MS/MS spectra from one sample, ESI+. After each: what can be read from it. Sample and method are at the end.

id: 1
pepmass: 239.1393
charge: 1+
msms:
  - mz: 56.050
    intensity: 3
    assignment: "C3H6N+"
  - mz: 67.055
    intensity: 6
    assignment: "C5H7+"
  - mz: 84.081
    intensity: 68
    assignment: "C5H10N+"
  - mz: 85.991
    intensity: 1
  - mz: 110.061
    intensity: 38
    assignment: "C6H8NO+"
  - mz: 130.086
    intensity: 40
    assignment: "C6H12NO2+"
  - mz: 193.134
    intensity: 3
    assignment: "C11H17N2O+ (CH2O2 lost)"
  - mz: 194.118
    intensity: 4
    assignment: "C11H16NO2+ (CH3NO lost)"
  - mz: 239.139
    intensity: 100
    assignment: "precursor"
Assignment: C12H19N2O3+; most likely C12H18N2O3 as [M+H]+. No structure assigned. tR 10.6 min.
Possible structures for C12H18N2O3 [M+H]+ (probability): 2-amino-6-(2-methyl-4-oxopyridin-1-yl)hexanoic acid, Cc1cc(=O)ccn1CCCCC(N)C(=O)O: 0.08 | NC(CCCCNc1ccc(O)cc1)C(=O)O (in silico): 0.03 | something else: 0.89

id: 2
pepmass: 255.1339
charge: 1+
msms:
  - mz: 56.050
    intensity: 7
    assignment: "C3H6N+"
  - mz: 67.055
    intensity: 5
    assignment: "C5H7+"
  - mz: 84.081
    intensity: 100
    assignment: "C5H10N+"
  - mz: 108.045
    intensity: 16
    assignment: "C6H6NO+"
  - mz: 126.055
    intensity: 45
    assignment: "C6H8NO2+"
  - mz: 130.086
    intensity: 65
    assignment: "C6H12NO2+"
  - mz: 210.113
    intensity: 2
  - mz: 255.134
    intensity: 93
    assignment: "precursor"
Assignment: Ion formula C12H19N2O4+; adduct and structure open. tR 12.0 min.

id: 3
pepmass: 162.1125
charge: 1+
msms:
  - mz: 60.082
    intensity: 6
    assignment: "C3H10N+"
  - mz: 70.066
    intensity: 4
    assignment: "C4H8N+ (C3H8O3 lost)"
  - mz: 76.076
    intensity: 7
    assignment: "C3H10NO+ (C4H6O2 lost)"
  - mz: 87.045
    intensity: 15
    assignment: "C4H7O2+ (C3H9NO lost)"
  - mz: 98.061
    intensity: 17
    assignment: "C5H8NO+ (C2H8O2 lost)"
  - mz: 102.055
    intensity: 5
    assignment: "C4H8NO2+ (C3H8O lost)"
  - mz: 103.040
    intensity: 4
    assignment: "C4H7O3+ (C3H9N lost)"
  - mz: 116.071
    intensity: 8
    assignment: "C5H10NO2+ (C2H6O lost)"
  - mz: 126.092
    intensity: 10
    assignment: "C7H12NO+ (2 H2O lost)"
  - mz: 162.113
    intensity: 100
    assignment: "precursor"
Assignment: Ion formula C7H16NO3+; adduct and structure open. tR 10.2 min.

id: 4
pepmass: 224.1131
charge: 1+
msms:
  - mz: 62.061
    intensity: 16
    assignment: "C2H8NO+"
  - mz: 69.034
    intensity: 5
    assignment: "C4H5O+"
  - mz: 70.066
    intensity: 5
    assignment: "C4H8N+"
  - mz: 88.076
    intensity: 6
    assignment: "C4H10NO+"
  - mz: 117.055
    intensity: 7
    assignment: "C5H9O3+"
  - mz: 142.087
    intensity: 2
    assignment: "C7H12NO2+ (CH6O4 lost)"
  - mz: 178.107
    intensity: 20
    assignment: "C7H16NO4+ (CH2O2 lost)"
  - mz: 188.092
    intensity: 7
    assignment: "C8H14NO4+ (2 H2O lost)"
  - mz: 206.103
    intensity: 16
    assignment: "C8H16NO5+ (H2O lost)"
  - mz: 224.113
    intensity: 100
    assignment: "precursor"
Assignment: C8H18NO6+; most likely C8H17NO6 as [M+H]+. No structure assigned. Class: Carboxylic acids and derivatives. tR 10.7 min.
Possible structures for C8H17NO6 [M+H]+ (probability): CC(NCC(O)C(O)C(O)CO)C(=O)O: 0.20 | O=C(O)C(CC(O)C(O)CO)NCCO (in silico): 0.04 | CC(O)C(OC(CO)OCCN)C(=O)O: 0.04 | something else: 0.72

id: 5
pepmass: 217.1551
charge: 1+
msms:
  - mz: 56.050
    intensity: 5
    assignment: "C3H6N+"
  - mz: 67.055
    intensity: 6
    assignment: "C5H7+"
  - mz: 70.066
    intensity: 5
    assignment: "C4H8N+"
  - mz: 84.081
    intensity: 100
    assignment: "C5H10N+"
  - mz: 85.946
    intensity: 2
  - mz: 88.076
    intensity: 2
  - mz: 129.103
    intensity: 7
    assignment: "C6H13N2O+ (C4H8O2 lost)"
  - mz: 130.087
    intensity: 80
    assignment: "C6H12NO2+ (C4H9NO lost)"
  - mz: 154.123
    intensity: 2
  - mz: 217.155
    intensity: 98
    assignment: "precursor"
Assignment: C10H21N2O3+; most likely C10H20N2O3 as [M+H]+. No structure assigned. tR 9.6 min.
Possible structures for C10H20N2O3 [M+H]+ (probability): 2-amino-6-morpholin-4-ylhexanoic acid, NC(CCCCN1CCOCC1)C(=O)O: 0.06 | NC(CCCCNCCCC=O)C(=O)O (in silico): 0.04 | something else: 0.90

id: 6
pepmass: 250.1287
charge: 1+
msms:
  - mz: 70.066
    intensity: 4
    assignment: "C4H8N+"
  - mz: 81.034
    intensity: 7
    assignment: "C5H5O+"
  - mz: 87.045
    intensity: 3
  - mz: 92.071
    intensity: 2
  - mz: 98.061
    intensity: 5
    assignment: "C5H8NO+"
  - mz: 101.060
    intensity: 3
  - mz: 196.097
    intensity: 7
    assignment: "C10H14NO3+ (3 H2O lost)"
  - mz: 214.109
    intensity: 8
    assignment: "C10H16NO4+ (2 H2O lost)"
  - mz: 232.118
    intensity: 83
    assignment: "C10H18NO5+ (H2O lost)"
  - mz: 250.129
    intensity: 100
    assignment: "precursor"
Assignment: C10H20NO6+; most likely C10H19NO6 as [M+H]+. No structure assigned. tR 10.6 min.
Possible structures for C10H19NO6 [M+H]+ (probability): O=C(O)CCCCNCC1(O)OCC(O)C1O: 0.22 | O=C(O)CCCCNCC(=O)C(O)C(O)CO (in silico): 0.07 | something else: 0.71

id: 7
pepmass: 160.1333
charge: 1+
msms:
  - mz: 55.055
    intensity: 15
    assignment: "C4H7+"
  - mz: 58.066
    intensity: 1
    assignment: "C3H8N+"
  - mz: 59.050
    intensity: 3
    assignment: "C3H7O+"
  - mz: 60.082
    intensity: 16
    assignment: "C3H10N+"
  - mz: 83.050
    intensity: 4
    assignment: "C5H7O+ (C3H11NO lost)"
  - mz: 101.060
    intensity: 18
    assignment: "C5H9O2+ (C3H9N lost)"
  - mz: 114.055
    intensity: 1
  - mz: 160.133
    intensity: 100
    assignment: "precursor"
Assignment: Ion formula C8H18NO2+; adduct and structure open. tR 9.9 min.

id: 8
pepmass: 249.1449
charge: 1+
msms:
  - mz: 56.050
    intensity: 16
    assignment: "C3H6N+"
  - mz: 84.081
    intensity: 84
    assignment: "C5H10N+"
  - mz: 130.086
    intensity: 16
    assignment: "C6H12NO2+"
  - mz: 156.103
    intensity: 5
    assignment: "C8H14NO2+ (C2H7NO3 lost)"
  - mz: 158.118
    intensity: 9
    assignment: "C8H16NO2+ (C2H5NO3 lost)"
  - mz: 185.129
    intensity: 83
    assignment: "C9H17N2O2+ (CH2O2 + H2O lost)"
  - mz: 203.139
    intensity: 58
    assignment: "C9H19N2O3+ (CH2O2 lost)"
  - mz: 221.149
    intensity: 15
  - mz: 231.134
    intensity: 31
    assignment: "C10H19N2O4+ (H2O lost)"
  - mz: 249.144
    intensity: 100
    assignment: "precursor"
Assignment: C10H21N2O5+; most likely C10H20N2O5 as [M+H]+. No structure assigned. Class: Carboxylic acids and derivatives. tR 11.1 min.

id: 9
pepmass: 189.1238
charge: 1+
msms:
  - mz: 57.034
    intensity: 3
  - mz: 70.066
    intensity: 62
    assignment: "C4H8N+"
  - mz: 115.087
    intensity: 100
    assignment: "C5H11N2O+ (C3H6O2 lost)"
  - mz: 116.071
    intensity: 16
    assignment: "C5H10NO2+ (C3H7NO lost)"
  - mz: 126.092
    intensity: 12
    assignment: "C7H12NO+ (CH5NO2 lost)"
  - mz: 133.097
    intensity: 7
    assignment: "C5H13N2O2+ (C3H4O lost)"
  - mz: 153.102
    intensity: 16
    assignment: "C8H13N2O+ (2 H2O lost)"
  - mz: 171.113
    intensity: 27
    assignment: "C8H15N2O2+ (H2O lost)"
  - mz: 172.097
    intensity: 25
    assignment: "C8H14NO3+ (NH3 lost)"
  - mz: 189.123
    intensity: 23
    assignment: "precursor"
Assignment: C8H17N2O3+; most likely C8H16N2O3 as [M+H]+. No structure assigned. Class: Carboxylic acids and derivatives. tR 10.3 min.
Possible structures for C8H16N2O3 [M+H]+ (probability): 5-amino-2-(propanoylamino)pentanoic acid, CCC(=O)NC(CCCN)C(=O)O (in silico): 0.22 | something else: 0.78

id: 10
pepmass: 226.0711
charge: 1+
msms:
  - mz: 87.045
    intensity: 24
    assignment: "C4H7O2+"
  - mz: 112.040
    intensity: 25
    assignment: "C5H6NO2+"
  - mz: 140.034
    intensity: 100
    assignment: "C6H6NO3+ (C4H6O2 lost)"
  - mz: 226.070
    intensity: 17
    assignment: "precursor"
Assignment: C10H12NO5+; most likely C10H11NO5 as [M+H]+. No structure assigned. Class: Pyridines and derivatives. tR 11.0 min.
Possible structures for C10H11NO5 [M+H]+ (probability): O=C(O)CCCOC(=O)c1cccnc1O (in silico): 0.14 | something else: 0.86

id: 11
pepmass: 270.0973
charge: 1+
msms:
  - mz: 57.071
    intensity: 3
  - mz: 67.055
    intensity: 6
    assignment: "C5H7+"
  - mz: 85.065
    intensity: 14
    assignment: "C5H9O+"
  - mz: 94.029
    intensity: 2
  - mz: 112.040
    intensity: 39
    assignment: "C5H6NO2+"
  - mz: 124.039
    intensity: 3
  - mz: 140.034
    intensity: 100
    assignment: "C6H6NO3+"
  - mz: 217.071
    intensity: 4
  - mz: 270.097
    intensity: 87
    assignment: "precursor"
Assignment: Tentative composition C12H16NO6+. tR 10.6 min.

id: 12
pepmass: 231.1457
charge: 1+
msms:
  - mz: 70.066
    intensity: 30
    assignment: "C4H8N+"
  - mz: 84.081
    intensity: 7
    assignment: "C5H10N+"
  - mz: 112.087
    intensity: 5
    assignment: "C5H10N3+"
  - mz: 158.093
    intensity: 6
    assignment: "C6H12N3O2+ (C3H7NO lost)"
  - mz: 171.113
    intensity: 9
    assignment: "C8H15N2O2+ (CH4N2O lost)"
  - mz: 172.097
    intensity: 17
    assignment: "C8H14NO3+ (CH5N3 lost)"
  - mz: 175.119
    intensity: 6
    assignment: "C6H15N4O2+ (C3H4O lost)"
  - mz: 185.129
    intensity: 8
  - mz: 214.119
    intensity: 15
    assignment: "C9H16N3O3+ (NH3 lost)"
  - mz: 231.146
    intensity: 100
    assignment: "precursor"
Assignment: C9H19N4O3+; most likely C9H18N4O3 as [M+H]+. No structure assigned. tR 9.9 min.

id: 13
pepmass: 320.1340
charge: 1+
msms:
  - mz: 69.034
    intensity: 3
    assignment: "C4H5O+"
  - mz: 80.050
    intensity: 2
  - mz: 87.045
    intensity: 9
    assignment: "C4H7O2+"
  - mz: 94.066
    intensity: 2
    assignment: "C6H8N+"
  - mz: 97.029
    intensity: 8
    assignment: "C5H5O2+"
  - mz: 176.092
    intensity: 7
    assignment: "C7H14NO4+"
  - mz: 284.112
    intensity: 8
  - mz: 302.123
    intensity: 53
    assignment: "C13H20NO7+ (H2O lost)"
  - mz: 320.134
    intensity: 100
    assignment: "precursor"
Assignment: Formula C13H21NO8 ([M+H]+), rings plus double bonds: 4. No structure assigned. tR 9.7 min.

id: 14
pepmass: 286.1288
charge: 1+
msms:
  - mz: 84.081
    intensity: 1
    assignment: "C5H10N+"
  - mz: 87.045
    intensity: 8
    assignment: "C4H7O2+"
  - mz: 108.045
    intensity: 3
    assignment: "C6H6NO+"
  - mz: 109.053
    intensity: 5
    assignment: "C6H7NO+•"
  - mz: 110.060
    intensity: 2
    assignment: "C6H8NO+"
  - mz: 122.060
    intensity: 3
    assignment: "C7H8NO+"
  - mz: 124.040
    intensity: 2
    assignment: "C6H6NO2+"
  - mz: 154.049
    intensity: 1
    assignment: "C7H8NO3+"
  - mz: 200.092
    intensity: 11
    assignment: "C9H14NO4+ (C4H6O2 lost)"
  - mz: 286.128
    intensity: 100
    assignment: "precursor"
Assignment: Tentative composition C13H20NO6+. This ion alone may not settle the call. tR 10.2 min.

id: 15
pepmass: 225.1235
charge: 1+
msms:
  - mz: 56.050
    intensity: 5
    assignment: "C3H6N+"
  - mz: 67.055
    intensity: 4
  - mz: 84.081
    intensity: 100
    assignment: "C5H10N+"
  - mz: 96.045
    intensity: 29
    assignment: "C5H6NO+"
  - mz: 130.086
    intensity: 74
    assignment: "C6H12NO2+ (C5H5NO lost)"
  - mz: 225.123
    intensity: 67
    assignment: "precursor"
Assignment: Ion formula C11H17N2O3+; adduct and structure open. tR 11.4 min.
Possible structures (probability): 2-amino-6-(3-hydroxypyridin-1-ium-1-yl)hexanoic acid, NC(CCCC[n+]1cccc(O)c1)C(=O)O as [M]+: 0.30 | NC(CCCCn1ccc(=O)cc1)C(=O)O as [M+H]+ (in silico): 0.04 | something else: 0.66

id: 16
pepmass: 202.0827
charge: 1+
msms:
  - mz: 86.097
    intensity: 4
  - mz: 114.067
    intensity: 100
    assignment: "C4H8N3O+ (C3H4O3 lost)"
  - mz: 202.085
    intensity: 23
    assignment: "precursor"
Assignment: Ion formula C7H12N3O4+; adduct and structure open. tR 9.6 min.

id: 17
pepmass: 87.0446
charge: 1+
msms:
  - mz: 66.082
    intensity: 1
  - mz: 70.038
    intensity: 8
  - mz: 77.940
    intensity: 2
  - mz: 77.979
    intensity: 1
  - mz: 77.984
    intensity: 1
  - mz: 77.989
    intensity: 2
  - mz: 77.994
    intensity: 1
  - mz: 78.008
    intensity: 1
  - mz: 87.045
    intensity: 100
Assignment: Not annotated. tR 11.8 min.

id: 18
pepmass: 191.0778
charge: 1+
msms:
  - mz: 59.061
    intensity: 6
    assignment: "C2H7N2+"
  - mz: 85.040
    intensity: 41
    assignment: "C3H5N2O+"
  - mz: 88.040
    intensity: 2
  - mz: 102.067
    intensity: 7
    assignment: "C3H8N3O+ (C2H3NO3 lost)"
  - mz: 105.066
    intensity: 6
    assignment: "C3H9N2O2+ (C2H2N2O2 lost)"
  - mz: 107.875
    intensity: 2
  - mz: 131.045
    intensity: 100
    assignment: "C4H7N2O3+ (CH4N2O lost)"
  - mz: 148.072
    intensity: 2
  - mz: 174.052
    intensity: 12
    assignment: "C5H8N3O4+ (NH3 lost)"
Assignment: C5H11N4O4+; most likely C5H10N4O4 as [M+H]+. No structure assigned. Class: Carboxylic acids and derivatives. tR 11.0 min.
Possible structures for C5H10N4O4 [M+H]+ (probability): 2,3-bis(carbamoylamino)propanoic acid, NC(=O)NCC(NC(N)=O)C(=O)O (in silico): 0.11 | NC(=O)NC(=O)NCC(N)C(=O)O (in silico): 0.09 | something else: 0.80

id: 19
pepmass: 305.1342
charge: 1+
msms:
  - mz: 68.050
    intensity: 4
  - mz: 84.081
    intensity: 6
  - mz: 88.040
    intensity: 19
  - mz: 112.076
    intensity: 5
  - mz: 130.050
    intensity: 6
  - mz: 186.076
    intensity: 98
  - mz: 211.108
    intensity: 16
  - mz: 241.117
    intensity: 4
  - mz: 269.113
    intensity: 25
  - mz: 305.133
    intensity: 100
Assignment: Not annotated. tR 11.1 min.

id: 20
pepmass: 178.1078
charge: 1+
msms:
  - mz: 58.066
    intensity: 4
    assignment: "C3H8N+"
  - mz: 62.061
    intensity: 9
    assignment: "C2H8NO+"
  - mz: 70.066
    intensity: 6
    assignment: "C4H8N+"
  - mz: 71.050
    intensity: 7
    assignment: "C4H7O+"
  - mz: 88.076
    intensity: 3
    assignment: "C4H10NO+ (C3H6O3 lost)"
  - mz: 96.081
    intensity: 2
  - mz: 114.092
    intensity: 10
    assignment: "C6H12NO+ (CH2O2 + H2O lost)"
  - mz: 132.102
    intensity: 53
    assignment: "C6H14NO2+ (CH2O2 lost)"
  - mz: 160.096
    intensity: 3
    assignment: "C7H14NO3+ (H2O lost)"
  - mz: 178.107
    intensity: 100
    assignment: "precursor"
Assignment: C7H16NO4+; most likely C7H15NO4 as [M+H]+. No structure assigned. tR 9.6 min.

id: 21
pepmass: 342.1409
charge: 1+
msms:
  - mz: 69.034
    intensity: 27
    assignment: "C4H5O+"
  - mz: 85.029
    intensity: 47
    assignment: "C4H5O2+"
  - mz: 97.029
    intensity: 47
    assignment: "C5H5O2+"
  - mz: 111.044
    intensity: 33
    assignment: "C6H7O2+"
  - mz: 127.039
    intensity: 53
    assignment: "C6H7O3+"
  - mz: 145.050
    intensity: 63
    assignment: "C6H9O4+"
  - mz: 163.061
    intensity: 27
    assignment: "C6H11O5+"
  - mz: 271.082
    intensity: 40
    assignment: "C12H15O7+ (H9NO3 lost)"
  - mz: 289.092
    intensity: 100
    assignment: "C12H17O8+ (2 H2O + NH3 lost)"
  - mz: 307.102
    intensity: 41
    assignment: "C12H19O9+ (H2O + NH3 lost)"
Assignment: C12H24NO10+; most likely C12H20O10 as [M+NH4]+. No structure assigned. tR 9.5 min.

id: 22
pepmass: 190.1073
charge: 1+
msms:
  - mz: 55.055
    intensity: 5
    assignment: "C4H7+"
  - mz: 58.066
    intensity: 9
    assignment: "C3H8N+"
  - mz: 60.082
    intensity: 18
    assignment: "C3H10N+"
  - mz: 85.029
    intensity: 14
    assignment: "C4H5O2+"
  - mz: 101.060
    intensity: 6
    assignment: "C5H9O2+ (C3H7NO2 lost)"
  - mz: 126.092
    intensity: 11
    assignment: "C7H12NO+ (CH2O2 + H2O lost)"
  - mz: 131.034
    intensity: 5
    assignment: "C5H7O4+ (C3H9N lost)"
  - mz: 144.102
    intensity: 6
    assignment: "C7H14NO2+ (CH2O2 lost)"
  - mz: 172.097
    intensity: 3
    assignment: "C8H14NO3+ (H2O lost)"
  - mz: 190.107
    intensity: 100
    assignment: "precursor"
Assignment: Ion formula C8H16NO4+; adduct and structure open. tR 9.9 min.

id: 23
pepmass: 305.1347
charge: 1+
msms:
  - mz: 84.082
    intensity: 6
    assignment: "C5H10N+"
  - mz: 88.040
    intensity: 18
    assignment: "C3H6NO2+"
  - mz: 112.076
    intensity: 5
    assignment: "C6H10NO+"
  - mz: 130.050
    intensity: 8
    assignment: "C5H8NO3+"
  - mz: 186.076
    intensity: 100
    assignment: "C8H12NO4+"
  - mz: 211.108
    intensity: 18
    assignment: "C10H15N2O3+ (C2H6O4 lost)"
  - mz: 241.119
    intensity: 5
    assignment: "C11H17N2O4+ (CH2O2 + H2O lost)"
  - mz: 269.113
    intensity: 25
    assignment: "C12H17N2O5+ (2 H2O lost)"
  - mz: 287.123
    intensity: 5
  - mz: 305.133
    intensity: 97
    assignment: "precursor"
Assignment: C12H21N2O7+; most likely C12H20N2O7 as [M+H]+. No structure assigned. tR 11.0 min.

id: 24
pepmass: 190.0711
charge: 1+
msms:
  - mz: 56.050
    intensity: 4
    assignment: "C3H6N+"
  - mz: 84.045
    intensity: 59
    assignment: "C4H6NO+"
  - mz: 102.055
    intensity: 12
    assignment: "C4H8NO2+ (C3H4O3 lost)"
  - mz: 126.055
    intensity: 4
    assignment: "C6H8NO2+ (CH2O2 + H2O lost)"
  - mz: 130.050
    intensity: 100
    assignment: "C5H8NO3+ (C2H4O2 lost)"
  - mz: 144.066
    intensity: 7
    assignment: "C6H10NO3+ (CH2O2 lost)"
  - mz: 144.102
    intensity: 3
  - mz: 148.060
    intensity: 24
    assignment: "C5H10NO4+ (C2H2O lost)"
  - mz: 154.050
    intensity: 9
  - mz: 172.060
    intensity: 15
    assignment: "C7H10NO4+ (H2O lost)"
Assignment: Level 2: N-acetyl-dl-glutamic acid | C7H11NO5 | [M+H]+ | CC(=O)NC(CCC(=O)O)C(=O)O. tR 11.2 min.

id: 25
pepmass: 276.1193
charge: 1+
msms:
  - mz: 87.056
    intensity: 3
    assignment: "C3H7N2O+"
  - mz: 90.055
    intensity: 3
    assignment: "C3H8NO2+"
  - mz: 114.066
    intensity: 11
    assignment: "C4H8N3O+"
  - mz: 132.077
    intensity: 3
    assignment: "C4H10N3O2+"
  - mz: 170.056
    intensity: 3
    assignment: "C6H8N3O3+"
  - mz: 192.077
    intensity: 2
    assignment: "C9H10N3O2+ (CH8O4 lost)"
  - mz: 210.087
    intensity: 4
    assignment: "C9H12N3O3+ (CH6O3 lost)"
  - mz: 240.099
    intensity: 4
    assignment: "C10H14N3O4+ (2 H2O lost)"
  - mz: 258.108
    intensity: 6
    assignment: "C10H16N3O5+ (H2O lost)"
  - mz: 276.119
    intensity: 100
    assignment: "precursor"
Assignment: Ion formula C10H18N3O6+; adduct and structure open. tR 10.2 min.

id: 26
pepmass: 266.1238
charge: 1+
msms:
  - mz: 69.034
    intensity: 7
    assignment: "C4H5O+"
  - mz: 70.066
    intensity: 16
    assignment: "C4H8N+"
  - mz: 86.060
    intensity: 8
    assignment: "C4H8NO+"
  - mz: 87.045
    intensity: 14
    assignment: "C4H7O2+"
  - mz: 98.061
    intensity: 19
    assignment: "C5H8NO+"
  - mz: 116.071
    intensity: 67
    assignment: "C5H10NO2+"
  - mz: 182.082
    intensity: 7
    assignment: "C9H12NO3+ (CH8O4 lost)"
  - mz: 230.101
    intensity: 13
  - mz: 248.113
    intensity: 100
    assignment: "C10H18NO6+ (H2O lost)"
  - mz: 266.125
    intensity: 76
    assignment: "precursor"
Assignment: C10H20NO7+; most likely C10H19NO7 as [M+H]+. No structure assigned. Class: Carboxylic acids and derivatives. tR 12.0 min.
Possible structures for C10H19NO7 [M+H]+ (probability): 1-[(3-carboxypropyl)amino]-1-deoxy-fructofuranose, O=C(O)CCCNCC1(O)OC(CO)C(O)C1O: 0.30 | O=C(O)CCCNCC1(O)OCC(O)C(O)C1O: 0.09 | O=C(O)CCCNC1C(O)OC(CO)C(O)C1O: 0.06 | O=C(O)CCCNCC(=O)C(O)C(O)C(O)CO: 0.04 | O=C(O)CCCNCC1OC(O)(CO)C(O)C1O: 0.03 | something else: 0.48

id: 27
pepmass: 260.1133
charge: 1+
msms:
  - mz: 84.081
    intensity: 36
    assignment: "C5H10N+"
  - mz: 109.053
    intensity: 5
    assignment: "C6H7NO+•"
  - mz: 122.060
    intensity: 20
    assignment: "C7H8NO+"
  - mz: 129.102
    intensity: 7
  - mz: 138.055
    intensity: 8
    assignment: "C7H8NO2+"
  - mz: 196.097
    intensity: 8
    assignment: "C10H14NO3+ (CH2O2 + H2O lost)"
  - mz: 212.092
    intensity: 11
    assignment: "C10H14NO4+ (CH4O2 lost)"
  - mz: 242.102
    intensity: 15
    assignment: "C11H16NO5+ (H2O lost)"
  - mz: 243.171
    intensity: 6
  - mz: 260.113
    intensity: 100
    assignment: "precursor"
Assignment: C11H18NO6+; most likely C11H17NO6 as [M+H]+. No structure assigned. tR 9.9 min.

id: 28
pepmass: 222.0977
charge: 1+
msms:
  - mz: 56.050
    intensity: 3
    assignment: "C3H6N+"
  - mz: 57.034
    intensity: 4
    assignment: "C3H5O+"
  - mz: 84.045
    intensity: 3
    assignment: "C4H6NO+"
  - mz: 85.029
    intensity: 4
    assignment: "C4H5O2+"
  - mz: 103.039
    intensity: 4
    assignment: "C4H7O3+"
  - mz: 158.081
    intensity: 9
    assignment: "C7H12NO3+ (CH2O2 + H2O lost)"
  - mz: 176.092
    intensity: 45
    assignment: "C7H14NO4+ (CH2O2 lost)"
  - mz: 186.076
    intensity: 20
    assignment: "C8H12NO4+ (2 H2O lost)"
  - mz: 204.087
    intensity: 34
    assignment: "C8H14NO5+ (H2O lost)"
  - mz: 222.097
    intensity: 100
    assignment: "precursor"
Assignment: C8H16NO6+; most likely C8H15NO6 as [M+H]+. No structure assigned. tR 11.0 min.
Possible structures for C8H15NO6 [M+H]+ (probability): 2-(2,3-dihydroxypropylamino)pentanedioic acid, O=C(O)CCC(NCC(O)CO)C(=O)O: 0.24 | CC(NC(CCC(=O)O)C(=O)O)C(O)O (in silico): 0.07 | something else: 0.69

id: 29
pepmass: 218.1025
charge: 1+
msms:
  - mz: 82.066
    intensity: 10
    assignment: "C5H8N+"
  - mz: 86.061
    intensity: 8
    assignment: "C4H8NO+"
  - mz: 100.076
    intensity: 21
    assignment: "C5H10NO+"
  - mz: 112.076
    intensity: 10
    assignment: "C6H10NO+"
  - mz: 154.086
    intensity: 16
    assignment: "C8H12NO2+ (CH2O2 + H2O lost)"
  - mz: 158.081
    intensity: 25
    assignment: "C7H12NO3+ (C2H4O2 lost)"
  - mz: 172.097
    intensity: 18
    assignment: "C8H14NO3+ (CH2O2 lost)"
  - mz: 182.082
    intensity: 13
    assignment: "C9H12NO3+ (2 H2O lost)"
  - mz: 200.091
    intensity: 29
    assignment: "C9H14NO4+ (H2O lost)"
  - mz: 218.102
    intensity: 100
    assignment: "precursor"
Assignment: C9H16NO5+; most likely C9H15NO5 as [M+H]+. No structure assigned. tR 10.2 min.
Possible structures for C9H15NO5 [M+H]+ (probability): CC(CC(=O)O)N1CC(O)CC1C(=O)O (in silico): 0.09 | O=C(O)CCCN1CC(O)CC1C(=O)O (in silico): 0.05 | something else: 0.86

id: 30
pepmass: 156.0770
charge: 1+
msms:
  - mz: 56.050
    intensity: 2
    assignment: "C3H6N+"
  - mz: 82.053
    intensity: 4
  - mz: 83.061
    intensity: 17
    assignment: "C4H7N2+ (C2H3NO2 lost)"
  - mz: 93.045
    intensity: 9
    assignment: "C5H5N2+ (CH5NO2 lost)"
  - mz: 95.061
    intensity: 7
    assignment: "C5H7N2+ (CH3NO2 lost)"
  - mz: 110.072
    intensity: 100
    assignment: "C5H8N3+ histidine immonium"
  - mz: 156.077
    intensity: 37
    assignment: "precursor"
Assignment: [M+H]+, C6H9N3O2, C(N)(Cc1cnc[nH]1)C(=O)O, histidine [level 2]. tR 10.8 min.

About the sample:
Sample origin: Homo sapiens
Mass spectrometer: Thermo Q Exactive HF hybrid Orbitrap
Clinical group: peanut allergic
Material: feces
Sample: allergic infant: Allergic 8 yrs; chromatography: HILIC; SeQuant ZIC-pHILIC (150 x 2.1 mm,5um)
Project: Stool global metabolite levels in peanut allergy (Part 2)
